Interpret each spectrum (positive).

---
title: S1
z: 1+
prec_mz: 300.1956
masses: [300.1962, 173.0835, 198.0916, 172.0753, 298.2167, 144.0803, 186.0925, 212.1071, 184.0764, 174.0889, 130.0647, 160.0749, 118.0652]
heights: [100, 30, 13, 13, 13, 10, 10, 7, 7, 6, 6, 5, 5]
ann: ["precursor", "C11H11NO+•", "C13H12NO+", "C11H10NO+", null, "C10H10N+", null, "C14H14NO+ (C5H12O lost)", "C12H10NO+", null, "C9H8N+", "C10H10NO+", "C8H8N+"]
Ion C19H26NO2+, likely [M+H]+ of C19H25NO2; structure open. RT = 812 s.
Chance of each structure for C19H25NO2 [M+H]+: 0.35 1-hydroxy-3-methyl-2-[(E)-non-2-enyl]quinolin-4-one, CCCCCCC=CCc1c(C)c(=O)c2ccccc2n1O; 0.65 not listed

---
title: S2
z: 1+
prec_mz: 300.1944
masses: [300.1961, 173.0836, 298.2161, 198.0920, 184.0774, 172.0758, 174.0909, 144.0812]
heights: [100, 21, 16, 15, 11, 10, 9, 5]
ann: ["precursor", "C11H11NO+•", null, "C13H12NO+", null, "C11H10NO+", "C11H12NO+", "C10H10N+"]
Ion C19H26NO2+, likely [M+H]+ of C19H25NO2; structure open. Likely class: Quinolines and derivatives. RT = 826 s.
Chance of each structure for C19H25NO2 [M+H]+: 0.34 1-hydroxy-3-methyl-2-[(E)-non-2-enyl]quinolin-4-one, CCCCCCC=CCc1c(C)c(=O)c2ccccc2n1O; 0.66 not listed

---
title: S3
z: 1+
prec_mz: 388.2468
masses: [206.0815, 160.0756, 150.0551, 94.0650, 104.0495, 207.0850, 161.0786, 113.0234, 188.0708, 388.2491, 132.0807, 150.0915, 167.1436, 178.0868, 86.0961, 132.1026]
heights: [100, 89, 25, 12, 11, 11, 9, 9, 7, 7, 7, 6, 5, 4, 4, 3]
ann: ["C11H12NO3+", "C10H10NO+", "C8H8NO2+", "C6H8N+", "C7H6N+", null, null, "C5H5O3+", "C11H10NO2+", "precursor", "C9H10N+", "C9H12NO+", "C11H19O+", "C10H12NO2+", null, null]
Level 4: C23H33NO4 | [M+H]+. RT = 833 s

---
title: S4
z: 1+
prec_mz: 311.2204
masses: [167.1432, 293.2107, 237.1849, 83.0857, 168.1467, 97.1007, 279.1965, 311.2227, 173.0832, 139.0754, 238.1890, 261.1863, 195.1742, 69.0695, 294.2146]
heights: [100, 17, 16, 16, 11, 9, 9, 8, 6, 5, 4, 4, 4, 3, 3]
ann: ["C11H19O+", "C18H29O3+ (H2O lost)", "C15H25O2+ (C3H6O2 lost)", "C6H11+", null, "C7H13+", null, "precursor", null, "C8H11O2+", null, null, null, null, null]
The ion is C18H31O4+. RT = 847 s

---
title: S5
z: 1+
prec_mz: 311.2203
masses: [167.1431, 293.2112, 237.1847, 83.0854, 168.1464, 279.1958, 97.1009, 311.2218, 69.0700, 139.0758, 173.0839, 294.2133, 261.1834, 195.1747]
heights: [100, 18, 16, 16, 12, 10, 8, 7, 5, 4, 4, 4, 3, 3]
ann: ["C11H19O+", "C18H29O3+ (H2O lost)", "C15H25O2+ (C3H6O2 lost)", "C6H11+", null, "C17H27O3+ (CH4O lost)", "C7H13+", "precursor", "C5H9+", "C8H11O2+", null, null, null, null]
The ion is C18H31O4+. RT = 849 s

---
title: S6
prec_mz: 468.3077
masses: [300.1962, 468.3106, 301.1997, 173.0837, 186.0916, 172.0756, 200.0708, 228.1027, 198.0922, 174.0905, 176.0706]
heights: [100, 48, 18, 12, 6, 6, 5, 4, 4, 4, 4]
Unassigned. RT = 904 s

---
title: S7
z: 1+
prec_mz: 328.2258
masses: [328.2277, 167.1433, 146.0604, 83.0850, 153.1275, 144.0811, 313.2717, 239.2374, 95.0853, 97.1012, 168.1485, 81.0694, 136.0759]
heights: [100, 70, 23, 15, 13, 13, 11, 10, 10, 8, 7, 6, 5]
ann: ["precursor", "C11H19O+", "C9H8NO+", "C6H11+", "C10H17O+", "C10H10N+", null, null, "C7H11+", "C7H13+", null, "C6H9+", "C8H10NO+"]
Best formula C21H29NO2 as [M+H]+; not identified further. RT = 906 s

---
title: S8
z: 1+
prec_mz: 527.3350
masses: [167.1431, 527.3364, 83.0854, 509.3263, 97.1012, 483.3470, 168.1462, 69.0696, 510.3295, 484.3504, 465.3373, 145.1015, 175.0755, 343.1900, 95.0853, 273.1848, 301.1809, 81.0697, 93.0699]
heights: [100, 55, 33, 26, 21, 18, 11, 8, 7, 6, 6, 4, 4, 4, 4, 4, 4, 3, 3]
ann: ["C11H19O+", "precursor", "C6H11+", "C32H45O5+ (H2O lost)", "C7H13+", "C31H47O4+ (CO2 lost)", null, "C5H9+", null, null, "C31H45O3+ (CH2O3 lost)", "C11H13+", "C11H11O2+", "C21H27O4+", "C7H11+", null, null, null, null]
The ion is C32H47O6+. RT = 938 s

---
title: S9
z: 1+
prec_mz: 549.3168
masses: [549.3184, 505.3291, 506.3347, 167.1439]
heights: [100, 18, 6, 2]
ann: ["precursor", "C31H46NaO4+ (CO2 lost)", null, "C11H19O+"]
Ion C32H46NaO6+, likely [M+Na]+ of C32H46O6; structure open. RT = 939 s

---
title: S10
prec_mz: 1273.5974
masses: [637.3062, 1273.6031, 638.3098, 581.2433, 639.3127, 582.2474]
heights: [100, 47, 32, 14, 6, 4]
Unassigned. RT = 943 s

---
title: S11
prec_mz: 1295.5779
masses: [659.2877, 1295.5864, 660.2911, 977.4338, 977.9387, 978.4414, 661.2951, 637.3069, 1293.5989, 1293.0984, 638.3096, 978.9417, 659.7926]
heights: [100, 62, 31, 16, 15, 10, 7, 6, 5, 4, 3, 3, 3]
Unassigned. RT = 943 s

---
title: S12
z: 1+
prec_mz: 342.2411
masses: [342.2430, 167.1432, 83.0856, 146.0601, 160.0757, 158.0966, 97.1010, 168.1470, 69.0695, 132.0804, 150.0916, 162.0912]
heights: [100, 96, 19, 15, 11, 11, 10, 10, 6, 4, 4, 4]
ann: ["precursor", "C11H19O+", "C6H11+", "C9H8NO+", "C10H10NO+", "C11H12N+", "C7H13+", null, "C5H9+", "C9H10N+", "C9H12NO+", "C10H12NO+"]
Ion C22H32NO2+, likely [M+H]+ of C22H31NO2; structure open. RT = 944 s

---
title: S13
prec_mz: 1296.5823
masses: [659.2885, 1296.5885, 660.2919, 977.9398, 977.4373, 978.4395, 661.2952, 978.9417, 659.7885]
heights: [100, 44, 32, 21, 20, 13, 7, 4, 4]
No confident match or formula. RT = 949 s

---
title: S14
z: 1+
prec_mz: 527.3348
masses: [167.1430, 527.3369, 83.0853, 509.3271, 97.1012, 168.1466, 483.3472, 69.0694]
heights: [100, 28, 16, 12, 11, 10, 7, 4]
ann: ["C11H19O+", "precursor", "C6H11+", "C32H45O5+ (H2O lost)", "C7H13+", null, "C31H47O4+ (CO2 lost)", null]
The ion is C32H47O6+. RT = 952 s

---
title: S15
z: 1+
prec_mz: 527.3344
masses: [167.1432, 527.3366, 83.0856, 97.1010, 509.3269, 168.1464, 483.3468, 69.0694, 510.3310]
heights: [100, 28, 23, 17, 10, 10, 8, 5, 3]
ann: ["C11H19O+", "precursor", "C6H11+", "C7H13+", "C32H45O5+ (H2O lost)", null, "C31H47O4+ (CO2 lost)", "C5H9+", null]
The ion is C32H47O6+. RT = 954 s

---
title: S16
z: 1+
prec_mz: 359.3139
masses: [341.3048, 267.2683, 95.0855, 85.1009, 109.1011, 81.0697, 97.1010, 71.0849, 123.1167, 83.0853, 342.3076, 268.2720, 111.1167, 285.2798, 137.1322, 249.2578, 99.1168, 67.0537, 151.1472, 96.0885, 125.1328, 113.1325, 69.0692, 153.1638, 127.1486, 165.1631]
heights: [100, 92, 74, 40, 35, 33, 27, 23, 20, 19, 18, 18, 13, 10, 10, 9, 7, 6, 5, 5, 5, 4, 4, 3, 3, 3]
ann: ["C21H41O3+ (H2O lost)", "C18H35O+ (C3H8O3 lost)", "C7H11+", "C6H13+", "C8H13+", "C6H9+", "C7H13+", "C5H11+", "C9H15+", "C6H11+", null, null, "C8H15+", null, "C10H17+", "C18H33+", "C7H15+", "C5H7+", "C11H19+", null, "C9H17+", null, "C5H9+", null, null, "C12H21+"]
Level 3: C21H42O4 | [M+H]+ | MG 18:0 or isomer. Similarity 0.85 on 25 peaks. RT = 973 s

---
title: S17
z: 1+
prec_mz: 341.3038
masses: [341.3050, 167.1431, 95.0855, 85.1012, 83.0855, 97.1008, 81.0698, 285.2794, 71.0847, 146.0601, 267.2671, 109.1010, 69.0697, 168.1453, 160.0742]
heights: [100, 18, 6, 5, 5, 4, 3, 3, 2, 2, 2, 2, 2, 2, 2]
ann: ["precursor", "C11H19O+", "C7H11+", "C6H13+", "C6H11+", "C7H13+", "C6H9+", "C18H37O2+ (C3H4O lost)", "C5H11+", null, "C18H35O+ (C3H6O2 lost)", "C8H13+", "C5H9+", null, null]
The ion is C21H41O3+. RT = 974 s

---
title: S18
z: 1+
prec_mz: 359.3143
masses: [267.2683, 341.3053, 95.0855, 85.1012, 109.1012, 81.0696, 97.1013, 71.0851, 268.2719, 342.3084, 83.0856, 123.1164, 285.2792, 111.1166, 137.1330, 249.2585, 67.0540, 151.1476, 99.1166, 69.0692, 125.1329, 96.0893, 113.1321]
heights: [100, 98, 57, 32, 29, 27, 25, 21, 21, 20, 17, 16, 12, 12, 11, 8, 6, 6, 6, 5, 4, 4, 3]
ann: ["C18H35O+ (C3H8O3 lost)", "C21H41O3+ (H2O lost)", "C7H11+", "C6H13+", "C8H13+", "C6H9+", "C7H13+", "C5H11+", null, null, "C6H11+", "C9H15+", "C18H37O2+ (C3H6O2 lost)", "C8H15+", "C10H17+", null, "C5H7+", "C11H19+", "C7H15+", "C5H9+", "C9H17+", null, null]
Level 3: C21H42O4 | [M+H]+ | MG 18:0 or isomer. Branching and the place of the chain on the backbone are not determined. RT = 975 s

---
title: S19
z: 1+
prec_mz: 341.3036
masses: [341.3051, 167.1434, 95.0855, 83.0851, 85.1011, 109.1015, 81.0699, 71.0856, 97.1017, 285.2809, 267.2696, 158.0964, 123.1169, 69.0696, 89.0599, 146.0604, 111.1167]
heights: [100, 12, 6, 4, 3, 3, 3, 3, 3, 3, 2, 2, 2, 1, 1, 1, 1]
ann: ["precursor", "C11H19O+", "C7H11+", "C6H11+", "C6H13+", "C8H13+", "C6H9+", "C5H11+", "C7H13+", null, null, null, "C9H15+", "C5H9+", null, null, "C8H15+"]
The ion is C21H41O3+. RT = 977 s

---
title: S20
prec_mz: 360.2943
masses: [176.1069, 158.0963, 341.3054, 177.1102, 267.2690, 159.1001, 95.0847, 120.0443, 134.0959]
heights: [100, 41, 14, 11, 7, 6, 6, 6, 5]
No confident match or formula. RT = 1010 s

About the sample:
Organism: Burkholderia thailandensis
Acquired on: impact II
Material: bacterial culture extract
Tags: microbeMAAST, Burkholderia, Virbrio
